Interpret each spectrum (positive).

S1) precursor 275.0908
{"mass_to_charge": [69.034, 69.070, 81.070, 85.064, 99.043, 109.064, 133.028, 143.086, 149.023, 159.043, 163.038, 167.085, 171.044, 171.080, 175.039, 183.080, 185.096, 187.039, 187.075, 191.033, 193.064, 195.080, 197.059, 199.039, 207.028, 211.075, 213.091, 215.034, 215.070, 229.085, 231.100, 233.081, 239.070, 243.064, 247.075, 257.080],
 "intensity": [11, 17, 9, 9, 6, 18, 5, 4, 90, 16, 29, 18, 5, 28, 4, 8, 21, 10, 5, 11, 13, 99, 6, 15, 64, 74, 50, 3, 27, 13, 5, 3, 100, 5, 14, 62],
 "ann": ["C4H5O+", "C5H9+", "C6H9+", "C5H9O+", "C5H7O2+", "C7H9O+", "C8H5O2+", "", "C8H5O3+", "C10H7O2+", "C9H7O3+", "C13H11+", "C11H7O2+", "C12H11O+", "C10H7O3+", "C13H11O+ (loss of C2H4O4)", "C13H13O+ (loss of C2H2O4)", "C11H7O3+ (loss of C4H8O2)", "C12H11O2+ (loss of C3H4O3)", "C10H7O4+ (loss of C5H8O)", "C14H9O+ (loss of CH6O4)", "C14H11O+ (loss of CH4O4)", "C13H9O2+ (loss of C2H6O3)", "C12H7O3+ (loss of C3H8O2)", "C10H7O5+ (loss of C5H8)", "C14H11O2+ (loss of CH2O2 + H2O)", "C14H13O2+ (loss of CH2O3)", "", "C13H11O3+ (loss of C2H4O2)", "C14H13O3+ (loss of CH2O2)", "C14H15O3+ (loss of CO2)", "", "C15H11O3+ (loss of 2 H2O)", "C14H11O4+ (loss of CH4O)", "", "C15H13O4+ (loss of H2O)"]}
Result: C15H15O5+; most likely C15H14O5 as [M+H]+. No structure assigned. Confidence 0.79. It comes off at 6.3 min.

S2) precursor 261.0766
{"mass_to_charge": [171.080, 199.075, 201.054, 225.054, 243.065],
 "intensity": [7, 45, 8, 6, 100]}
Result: Unassigned. It comes off at 6.0 min.

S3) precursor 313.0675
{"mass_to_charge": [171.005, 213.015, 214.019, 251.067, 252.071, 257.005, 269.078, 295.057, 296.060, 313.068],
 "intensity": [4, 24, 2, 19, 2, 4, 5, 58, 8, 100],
 "ann": ["", "C10H6NaO4+", "", "C14H12NaO3+ (loss of CH2O3)", "", "C11H6NaO6+ (loss of C4H8)", "C14H14NaO4+ (loss of CO2)", "C15H12NaO5+ (loss of H2O)", "", "C15H14NaO6+ precursor"]}
Result: C15H14NaO6+; most likely C15H14O6 as [M+Na]+. No structure assigned. Confidence 0.97. It comes off at 5.1 min.

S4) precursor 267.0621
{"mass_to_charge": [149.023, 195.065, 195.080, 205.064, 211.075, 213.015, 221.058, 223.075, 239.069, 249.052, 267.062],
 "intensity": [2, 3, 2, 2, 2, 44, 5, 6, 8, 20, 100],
 "ann": ["", "C10H11O4+ (loss of C4HNa)", "", "", "", "C10H6NaO4+ (loss of C4H6)", "", "", "", "C14H10NaO3+ (loss of H2O)", "C14H12NaO4+ precursor"]}
Result: The ion is C14H12NaO4+. Another ion of the same compound would help confirm this. Confidence 0.98. It comes off at 5.2 min.

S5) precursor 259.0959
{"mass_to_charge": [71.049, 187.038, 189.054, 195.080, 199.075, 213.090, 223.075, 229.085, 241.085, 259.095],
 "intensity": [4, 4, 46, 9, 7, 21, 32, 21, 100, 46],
 "ann": ["C4H7O+", "C11H7O3+ (loss of C4H8O)", "C11H9O3+ (loss of C4H6O)", "C14H11O+ (loss of CH2O2 + H2O)", "C13H11O2+ (loss of C2H4O2)", "C14H13O2+ (loss of CH2O2)", "C15H11O2+ (loss of 2 H2O)", "C14H13O3+ (loss of CH2O)", "C15H13O3+ (loss of H2O)", "C15H15O4+ precursor"]}
Result: C15H15O4+; most likely C15H14O4 as [M+H]+. No structure assigned. Confidence 0.96. It comes off at 5.8 min.

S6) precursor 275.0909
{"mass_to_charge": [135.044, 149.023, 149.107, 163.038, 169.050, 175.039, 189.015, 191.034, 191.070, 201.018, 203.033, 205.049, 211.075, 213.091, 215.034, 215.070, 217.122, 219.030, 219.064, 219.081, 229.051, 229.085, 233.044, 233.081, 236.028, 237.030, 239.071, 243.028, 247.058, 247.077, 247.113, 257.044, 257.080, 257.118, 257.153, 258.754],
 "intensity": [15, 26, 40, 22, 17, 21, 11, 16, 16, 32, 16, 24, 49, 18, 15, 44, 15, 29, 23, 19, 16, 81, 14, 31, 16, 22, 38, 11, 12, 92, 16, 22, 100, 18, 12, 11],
 "ann": ["C8H7O2+", "C8H5O3+", "", "C9H7O3+", "C8H9O4+", "C10H7O3+", "", "C10H7O4+ (loss of C5H8O)", "C11H11O3+ (loss of C4H4O2)", "", "C11H7O4+ (loss of C4H8O)", "C11H9O4+ (loss of C4H6O)", "C14H11O2+ (loss of CH2O2 + H2O)", "", "C12H7O4+ (loss of C3H8O)", "C13H11O3+ (loss of C2H4O2)", "", "", "C12H11O4+ (loss of C3H4O)", "", "", "C14H13O3+ (loss of CH2O2)", "C12H9O5+ (loss of C3H6)", "C13H13O4+ (loss of C2H2O)", "", "", "", "", "", "", "", "", "C15H13O4+ (loss of H2O)", "", "", ""]}
Result: The ion is C15H15O5+. Confidence 0.99. It comes off at 6.0 min.

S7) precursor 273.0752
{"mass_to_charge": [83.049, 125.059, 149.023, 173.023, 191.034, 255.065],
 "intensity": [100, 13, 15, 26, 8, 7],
 "ann": ["C5H7O+", "C7H9O2+", "C8H5O3+", "", "C10H7O4+ (loss of C5H6O)", "C15H11O4+ (loss of H2O)"]}
Result: The ion is C15H13O5+. Confidence 1.00. It comes off at 5.1 min.

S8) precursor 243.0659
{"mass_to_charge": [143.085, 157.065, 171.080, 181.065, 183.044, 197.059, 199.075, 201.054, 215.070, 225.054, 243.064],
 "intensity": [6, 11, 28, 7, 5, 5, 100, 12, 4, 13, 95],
 "ann": ["C11H11+ (loss of C3O4)", "C11H9O+ (loss of C3H2O3)", "C12H11O+ (loss of C2O3)", "C13H9O+ (loss of CH2O3)", "C12H7O2+ (loss of C2H4O2)", "C13H9O2+ (loss of CH2O2)", "C13H11O2+ (loss of CO2)", "C12H9O3+ (loss of C2H2O)", "", "C14H9O3+ (loss of H2O)", "C14H11O4+ precursor"]}
Result: The ion is C14H11O4+. Confidence 0.99. It comes off at 5.9 min.

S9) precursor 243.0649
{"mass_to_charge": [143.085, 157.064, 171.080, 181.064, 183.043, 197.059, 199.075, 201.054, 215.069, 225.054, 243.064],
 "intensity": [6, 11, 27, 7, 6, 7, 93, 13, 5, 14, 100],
 "ann": ["C11H11+ (loss of C3O4)", "C11H9O+ (loss of C3H2O3)", "C12H11O+ (loss of C2O3)", "C13H9O+ (loss of CH2O3)", "C12H7O2+ (loss of C2H4O2)", "C13H9O2+ (loss of CH2O2)", "C13H11O2+ (loss of CO2)", "C12H9O3+ (loss of C2H2O)", "C13H11O3+ (loss of CO)", "C14H9O3+ (loss of H2O)", "C14H11O4+ precursor"]}
Result: The ion is C14H11O4+. Confidence 0.99. It comes off at 5.9 min.

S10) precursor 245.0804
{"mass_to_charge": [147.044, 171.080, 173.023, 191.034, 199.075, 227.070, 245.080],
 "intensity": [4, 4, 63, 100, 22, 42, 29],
 "ann": ["C9H7O2+ (loss of C5H6O2)", "C12H11O+ (loss of C2H2O3)", "", "C10H7O4+ (loss of C4H6)", "C13H11O2+ (loss of CH2O2)", "C14H11O3+ (loss of H2O)", "C14H13O4+ precursor"]}
Result: The ion is C14H13O4+. Confidence 1.00. It comes off at 5.2 min.

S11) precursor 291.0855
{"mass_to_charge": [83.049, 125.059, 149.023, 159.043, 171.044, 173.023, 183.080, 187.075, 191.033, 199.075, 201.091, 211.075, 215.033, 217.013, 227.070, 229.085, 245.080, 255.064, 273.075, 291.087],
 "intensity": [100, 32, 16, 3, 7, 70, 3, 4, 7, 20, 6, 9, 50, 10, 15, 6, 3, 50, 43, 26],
 "ann": ["C5H7O+", "C7H9O2+", "C8H5O3+", "", "C11H7O2+", "", "", "", "C10H7O4+", "C13H11O2+ (loss of C2H4O4)", "C13H13O2+ (loss of C2H2O4)", "C14H11O2+ (loss of CH4O4)", "C12H7O4+ (loss of C3H8O2)", "", "C14H11O3+ (loss of CH2O2 + H2O)", "C14H13O3+ (loss of CH2O3)", "", "C15H11O4+ (loss of 2 H2O)", "C15H13O5+ (loss of H2O)", "C15H15O6+ precursor"]}
Result: C15H15O6+; most likely C15H14O6 as [M+H]+. No structure assigned. Confidence 0.95. It comes off at 5.1 min.

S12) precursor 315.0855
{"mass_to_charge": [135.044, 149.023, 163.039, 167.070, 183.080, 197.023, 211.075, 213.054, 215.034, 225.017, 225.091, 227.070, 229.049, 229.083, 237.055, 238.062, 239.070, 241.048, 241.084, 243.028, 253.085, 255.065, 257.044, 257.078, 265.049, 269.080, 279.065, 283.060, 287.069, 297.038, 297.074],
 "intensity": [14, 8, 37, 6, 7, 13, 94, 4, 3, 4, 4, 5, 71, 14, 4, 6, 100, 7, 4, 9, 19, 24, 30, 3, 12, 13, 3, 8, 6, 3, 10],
 "ann": ["C8H7O2+", "C8H5O3+", "C9H7O3+", "C9H11O3+", "C13H11O+", "", "C14H11O2+", "C13H9O3+", "", "", "C15H13O2+ (loss of C2H2O4)", "C14H11O3+ (loss of C3H4O3)", "C13H9O4+ (loss of C4H6O2)", "", "", "", "C15H11O3+ (loss of C2H4O3)", "C14H9O4+ (loss of C3H6O2)", "", "C13H7O5+ (loss of C4H8O)", "C16H13O3+ (loss of CH2O3)", "C15H11O4+ (loss of C2H4O2)", "C14H9O5+ (loss of C3H6O)", "", "C16H9O4+ (loss of CH6O2)", "C16H13O4+ (loss of CH2O2)", "", "C16H11O5+ (loss of CH4O)", "", "", "C17H13O5+ (loss of H2O)"]}
Result: The ion is C17H15O6+. Confidence 1.00. It comes off at 5.5 min.

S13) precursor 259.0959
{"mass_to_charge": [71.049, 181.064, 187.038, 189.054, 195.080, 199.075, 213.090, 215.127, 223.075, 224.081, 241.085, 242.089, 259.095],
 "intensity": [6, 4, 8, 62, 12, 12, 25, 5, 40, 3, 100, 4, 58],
 "ann": ["C4H7O+", "C13H9O+ (loss of C2H6O3)", "C11H7O3+ (loss of C4H8O)", "C11H9O3+ (loss of C4H6O)", "C14H11O+ (loss of CH2O2 + H2O)", "C13H11O2+ (loss of C2H4O2)", "C14H13O2+ (loss of CH2O2)", "", "C15H11O2+ (loss of 2 H2O)", "", "C15H13O3+ (loss of H2O)", "", "C15H15O4+ precursor"]}
Result: C15H15O4+; most likely C15H14O4 as [M+H]+. No structure assigned. Confidence 0.96. It comes off at 5.0 min.

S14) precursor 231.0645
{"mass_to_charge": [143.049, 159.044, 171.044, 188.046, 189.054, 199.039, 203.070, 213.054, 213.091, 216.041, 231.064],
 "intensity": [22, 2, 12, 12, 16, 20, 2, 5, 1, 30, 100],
 "ann": ["C10H7O+ (loss of C3H4O3)", "C10H7O2+ (loss of C3H4O2)", "C11H7O2+ (loss of C2H4O2)", "C11H8O3+•", "C11H9O3+ (loss of C2H2O)", "C12H7O3+ (loss of CH4O)", "C12H11O3+ (loss of CO)", "C13H9O3+ (loss of H2O)", "", "C12H8O4+•", "C13H11O4+ precursor"]}
Result: The ion is C13H11O4+. Confidence 1.00. It comes off at 6.3 min.

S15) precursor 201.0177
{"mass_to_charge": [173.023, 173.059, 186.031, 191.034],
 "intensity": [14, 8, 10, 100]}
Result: No confident match or formula. It comes off at 5.7 min.

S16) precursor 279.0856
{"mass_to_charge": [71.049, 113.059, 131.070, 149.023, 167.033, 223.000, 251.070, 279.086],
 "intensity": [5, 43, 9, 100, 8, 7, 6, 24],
 "ann": ["C4H7O+", "C6H9O2+", "C6H11O3+", "C8H5O3+", "C8H7O4+", "", "", "C14H15O6+ precursor"]}
Result: The ion is C14H15O6+. Confidence 0.99. It comes off at 5.5 min.

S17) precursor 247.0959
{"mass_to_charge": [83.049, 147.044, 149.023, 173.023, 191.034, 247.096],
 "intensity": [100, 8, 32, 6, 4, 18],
 "ann": ["C5H7O+", "C9H7O2+", "C8H5O3+ (loss of C6H10O)", "", "", "C14H15O4+ precursor"]}
Result: C14H15O4+; most likely C14H14O4 as [M+H]+. No structure assigned. Confidence 0.98. It comes off at 5.1 min.

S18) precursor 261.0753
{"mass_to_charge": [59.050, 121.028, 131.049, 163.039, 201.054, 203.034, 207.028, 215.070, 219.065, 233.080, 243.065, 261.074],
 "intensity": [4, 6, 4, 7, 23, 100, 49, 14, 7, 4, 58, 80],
 "ann": ["", "C7H5O2+", "C9H7O+", "C9H7O3+ (loss of C5H6O2)", "C12H9O3+ (loss of C2H4O2)", "C11H7O4+ (loss of C3H6O)", "C10H7O5+ (loss of C4H6)", "C13H11O3+ (loss of CH2O2)", "C12H11O4+ (loss of C2H2O)", "", "C14H11O4+ (loss of H2O)", "C14H13O5+ precursor"]}
Result: The ion is C14H13O5+. Confidence 1.00. It comes off at 5.2 min.

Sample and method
Source given for the study: environmental samples
Instrument: LTQ Orbitrap Elite
Material: sea spray aerosol on filter
Title: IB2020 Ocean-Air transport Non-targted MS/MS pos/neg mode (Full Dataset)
